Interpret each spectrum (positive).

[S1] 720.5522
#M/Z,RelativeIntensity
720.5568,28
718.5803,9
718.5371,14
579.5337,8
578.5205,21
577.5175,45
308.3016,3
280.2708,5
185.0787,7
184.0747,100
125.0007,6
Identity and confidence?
Main product ions: 184.0747 C5H15NO4P+, 125.0007 C2H6O4P+. Composition C39H79NO8P+; not identified further. RT 9.6 min.

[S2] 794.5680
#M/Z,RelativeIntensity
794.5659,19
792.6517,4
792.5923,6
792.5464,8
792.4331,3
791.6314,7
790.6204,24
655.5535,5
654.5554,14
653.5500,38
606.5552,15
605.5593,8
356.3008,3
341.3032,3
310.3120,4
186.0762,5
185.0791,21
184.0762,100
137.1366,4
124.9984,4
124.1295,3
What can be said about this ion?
Composition C45H81NO8P+; not identified further. RT 9.6 min.

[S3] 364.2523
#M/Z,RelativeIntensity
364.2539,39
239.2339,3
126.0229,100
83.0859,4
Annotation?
Main product ions: 126.0229 C2H8NO3S+, 83.0859 C6H11+. Level 2: Tau-C16:0 | C18H37NO4S | [M+H]+ | C(CCCCCCC)CCCCCCCC(=O)NCCS(=O)(=O)O Branching and double-bond position are not determined by this spectrum. RT 4.4 min.

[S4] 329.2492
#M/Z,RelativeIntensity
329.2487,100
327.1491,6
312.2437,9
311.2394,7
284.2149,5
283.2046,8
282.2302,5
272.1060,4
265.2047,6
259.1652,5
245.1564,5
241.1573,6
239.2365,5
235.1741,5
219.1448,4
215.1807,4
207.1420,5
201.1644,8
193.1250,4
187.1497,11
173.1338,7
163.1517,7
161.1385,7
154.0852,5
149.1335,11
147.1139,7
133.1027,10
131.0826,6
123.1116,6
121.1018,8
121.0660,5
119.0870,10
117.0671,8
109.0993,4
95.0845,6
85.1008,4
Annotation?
Fragment formulas: 283.2046 C20H27O+, 201.1644 C15H21+, 187.1497 C14H19+, 149.1335 C11H17+, 133.1027 C10H13+, 119.0870 C9H11+. Composition C22H33O2+; not identified further. RT 6.5 min.

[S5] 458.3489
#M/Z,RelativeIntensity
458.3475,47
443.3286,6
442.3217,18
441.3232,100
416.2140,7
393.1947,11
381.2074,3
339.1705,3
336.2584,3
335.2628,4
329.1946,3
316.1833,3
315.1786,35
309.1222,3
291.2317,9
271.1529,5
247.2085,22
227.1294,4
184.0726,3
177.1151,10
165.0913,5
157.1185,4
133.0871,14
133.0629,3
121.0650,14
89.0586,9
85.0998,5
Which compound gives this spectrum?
Fragments: 442.3217 C24H44NO6+, 441.3232 C25H45O6+, 315.1786 C16H27O6+, 247.2085 C17H27O+. Ion C25H48NO6+, likely [M+NH4]+ of C25H44O6; structure open. RT 5.0 min.
Possible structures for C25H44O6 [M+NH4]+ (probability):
CCCCCCC(C)(C)c1ccc(OCCOCCOCCOCCOCCO)cc1: 50%
CCCCCCCCCc1ccc(OCCOCCOCCOCCOCCO)cc1: 6%
CCC(C)CCC(CC)c1ccc(OCCOCCOCCOCCOCCO)cc1: 4%
CCCCCC(C)(CC)c1ccc(OCCOCCOCCOCCOCCO)cc1: 4%
other: 36%

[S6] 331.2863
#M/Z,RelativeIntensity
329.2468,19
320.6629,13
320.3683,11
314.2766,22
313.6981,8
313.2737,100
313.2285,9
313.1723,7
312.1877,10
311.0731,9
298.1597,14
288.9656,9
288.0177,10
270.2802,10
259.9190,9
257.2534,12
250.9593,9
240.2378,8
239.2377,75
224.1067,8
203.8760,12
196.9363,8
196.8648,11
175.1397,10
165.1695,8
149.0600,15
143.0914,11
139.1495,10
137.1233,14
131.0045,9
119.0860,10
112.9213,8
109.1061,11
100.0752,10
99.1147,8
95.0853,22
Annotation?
Assigned ions: 313.2737 C19H37O3+, 239.2377 C16H31O+. Composition C19H39O4+; not identified further. RT 6.4 min.

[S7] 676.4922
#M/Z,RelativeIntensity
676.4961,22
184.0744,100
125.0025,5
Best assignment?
Level 3: PC 28:1 | C36H70NO8P | [M+H]+. Sum composition; the individual chains are not resolved. RT 9.1 min.

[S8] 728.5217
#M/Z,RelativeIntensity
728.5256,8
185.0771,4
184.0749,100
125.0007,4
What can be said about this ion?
Ion C40H75NO8P+, likely [M+H]+ of C40H74NO8P; structure open. RT 7.2 min.

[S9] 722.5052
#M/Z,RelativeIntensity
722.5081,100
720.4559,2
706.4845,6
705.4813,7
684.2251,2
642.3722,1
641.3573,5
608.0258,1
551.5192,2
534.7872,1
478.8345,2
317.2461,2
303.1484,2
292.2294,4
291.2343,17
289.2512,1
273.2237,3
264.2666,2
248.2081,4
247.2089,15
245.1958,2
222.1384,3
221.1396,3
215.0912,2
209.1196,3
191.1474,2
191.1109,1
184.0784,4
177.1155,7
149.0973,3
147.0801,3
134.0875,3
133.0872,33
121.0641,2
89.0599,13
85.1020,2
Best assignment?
Main product ions: 291.2343 C19H31O2+, 247.2089 C17H27O+, 133.0872 C6H13O3+, 89.0599 C4H9O2+. Composition C37H72NO12+; not identified further. RT 4.9 min.

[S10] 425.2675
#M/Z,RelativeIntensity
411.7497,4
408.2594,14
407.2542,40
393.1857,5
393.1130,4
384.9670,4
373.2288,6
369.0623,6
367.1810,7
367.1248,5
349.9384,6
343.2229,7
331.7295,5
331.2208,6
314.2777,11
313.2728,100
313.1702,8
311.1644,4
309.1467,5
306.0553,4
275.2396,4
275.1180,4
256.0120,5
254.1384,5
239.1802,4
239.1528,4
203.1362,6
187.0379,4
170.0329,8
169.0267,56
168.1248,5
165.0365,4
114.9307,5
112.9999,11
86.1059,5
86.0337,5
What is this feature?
Peaks explained: 407.2542 C20H40O6P+, 343.2229 C15H36O6P+, 313.2728 C19H37O3+, 309.1467 C13H26O6P+, 169.0267 C4H10O5P+, 112.9999 CH6O4P+. Ion C20H42O7P+, likely [M+H]+ of C20H41O7P; structure open. Class: Glycerophospholipids. RT 5.2 min.
Possible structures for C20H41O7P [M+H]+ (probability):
CCCCCCCCCCCCCCCC(=O)OCC(O)COP(=O)(O)OC: 51%
CCCCCCCCCCCCCCCC(=O)OC(CO)COP(=O)(O)OC (in silico): 4%
other: 45%

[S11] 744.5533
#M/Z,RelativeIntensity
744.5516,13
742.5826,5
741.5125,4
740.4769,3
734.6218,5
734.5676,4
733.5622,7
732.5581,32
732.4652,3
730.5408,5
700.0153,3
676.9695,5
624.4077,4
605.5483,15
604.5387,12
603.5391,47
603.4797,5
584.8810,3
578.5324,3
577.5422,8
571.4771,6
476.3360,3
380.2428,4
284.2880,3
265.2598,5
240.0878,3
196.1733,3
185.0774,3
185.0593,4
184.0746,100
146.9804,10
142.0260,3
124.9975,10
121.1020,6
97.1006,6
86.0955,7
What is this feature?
Assigned ions: 603.5391 C39H71O4+, 184.0746 C5H15NO4P+, 97.1006 C7H13+, 86.0955 C5H12N+. Composition C41H79NO8P+; not identified further. RT 8.1 min.

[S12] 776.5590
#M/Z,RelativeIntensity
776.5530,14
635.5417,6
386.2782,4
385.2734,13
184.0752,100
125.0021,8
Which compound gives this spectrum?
Composition C45H79NO7P+; not identified further. RT 6.8 min.

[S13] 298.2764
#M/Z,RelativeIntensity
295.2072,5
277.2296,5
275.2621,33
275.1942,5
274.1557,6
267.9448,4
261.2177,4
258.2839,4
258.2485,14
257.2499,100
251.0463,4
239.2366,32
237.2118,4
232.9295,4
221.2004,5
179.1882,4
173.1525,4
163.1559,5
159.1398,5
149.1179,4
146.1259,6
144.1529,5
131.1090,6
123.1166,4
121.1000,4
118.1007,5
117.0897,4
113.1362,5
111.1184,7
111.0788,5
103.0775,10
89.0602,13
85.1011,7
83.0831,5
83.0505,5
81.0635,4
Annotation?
Fragments: 257.2499 C16H33O2+, 239.2366 C16H31O+. Composition C18H36NO2+; not identified further. RT 7.3 min.

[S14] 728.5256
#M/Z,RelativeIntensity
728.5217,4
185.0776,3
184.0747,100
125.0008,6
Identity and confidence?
Assigned ions: 184.0747 C5H15NO4P+, 125.0008 C2H6O4P+. Ion C40H75NO8P+, likely [M+H]+ of C40H74NO8P; structure open. RT 9.7 min.

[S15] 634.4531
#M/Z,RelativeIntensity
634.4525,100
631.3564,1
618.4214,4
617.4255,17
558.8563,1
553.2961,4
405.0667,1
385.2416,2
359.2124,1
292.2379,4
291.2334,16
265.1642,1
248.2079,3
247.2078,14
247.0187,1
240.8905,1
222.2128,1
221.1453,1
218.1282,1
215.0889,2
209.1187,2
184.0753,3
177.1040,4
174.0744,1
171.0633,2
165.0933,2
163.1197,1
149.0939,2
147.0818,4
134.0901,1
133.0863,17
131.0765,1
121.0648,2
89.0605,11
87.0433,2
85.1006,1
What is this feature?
Fragment formulas: 617.4255 C33H61O10+, 291.2334 C19H31O2+, 247.2078 C17H27O+, 147.0818 C10H11O+, 133.0863 C6H13O3+, 89.0605 C4H9O2+. Composition C33H64NO10+; not identified further. Class: Phenol ethers. RT 4.9 min.

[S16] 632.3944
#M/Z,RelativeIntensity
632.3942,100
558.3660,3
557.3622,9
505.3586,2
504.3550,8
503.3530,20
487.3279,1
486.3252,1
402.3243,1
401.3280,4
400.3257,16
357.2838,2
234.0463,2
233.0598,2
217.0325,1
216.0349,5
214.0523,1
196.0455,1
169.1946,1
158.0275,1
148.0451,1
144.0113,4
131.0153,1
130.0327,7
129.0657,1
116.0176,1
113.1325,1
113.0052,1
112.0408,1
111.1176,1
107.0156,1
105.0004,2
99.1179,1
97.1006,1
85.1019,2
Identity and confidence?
Fragment formulas: 557.3622 C29H53N2O6S+, 216.0349 C8H10NO4S+, 130.0327 C5H8NOS+. Ion C31H58N3O8S+, likely [M+H]+ of C31H57N3O8S; structure open. Class: Carboxylic acids and derivatives. RT 5.9 min.
Possible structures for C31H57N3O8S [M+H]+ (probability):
CCCCCCCCCCCCCCCCCCOC(=O)CCSCC(NC(=O)CCC(N)C(=O)O)C(=O)NCC(=O)O (in silico): 22%
other: 78%

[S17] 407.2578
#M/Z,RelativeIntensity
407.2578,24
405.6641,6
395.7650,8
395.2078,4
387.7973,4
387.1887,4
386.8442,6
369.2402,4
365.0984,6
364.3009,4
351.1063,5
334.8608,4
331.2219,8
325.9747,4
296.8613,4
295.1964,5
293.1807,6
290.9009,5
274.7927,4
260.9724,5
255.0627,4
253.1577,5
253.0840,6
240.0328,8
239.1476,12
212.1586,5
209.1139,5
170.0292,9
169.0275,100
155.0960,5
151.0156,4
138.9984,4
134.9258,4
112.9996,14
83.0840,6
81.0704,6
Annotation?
Composition C20H40O6P+; not identified further. This ion alone may not settle the call. RT 5.2 min.

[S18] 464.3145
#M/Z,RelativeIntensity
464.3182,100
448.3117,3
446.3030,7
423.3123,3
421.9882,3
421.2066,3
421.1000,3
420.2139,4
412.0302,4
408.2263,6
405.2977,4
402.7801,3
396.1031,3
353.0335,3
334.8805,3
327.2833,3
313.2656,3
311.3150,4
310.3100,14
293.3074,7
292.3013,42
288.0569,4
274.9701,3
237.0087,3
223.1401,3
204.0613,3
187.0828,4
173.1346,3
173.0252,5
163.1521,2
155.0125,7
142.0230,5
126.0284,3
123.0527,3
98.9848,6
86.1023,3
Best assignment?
Composition C23H47NO6P+; not identified further. Class: Glycerophospholipids. RT 4.4 min.

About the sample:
Organism: Mus musculus
MS platform: Bruker impact HD (Q-TOF)
Sample metadata: material: fetal brain; time: embryonic day 17.5
Data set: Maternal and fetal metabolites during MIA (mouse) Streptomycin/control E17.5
Keywords: microbiome, fetomaternal, pregnancy, antibiotics
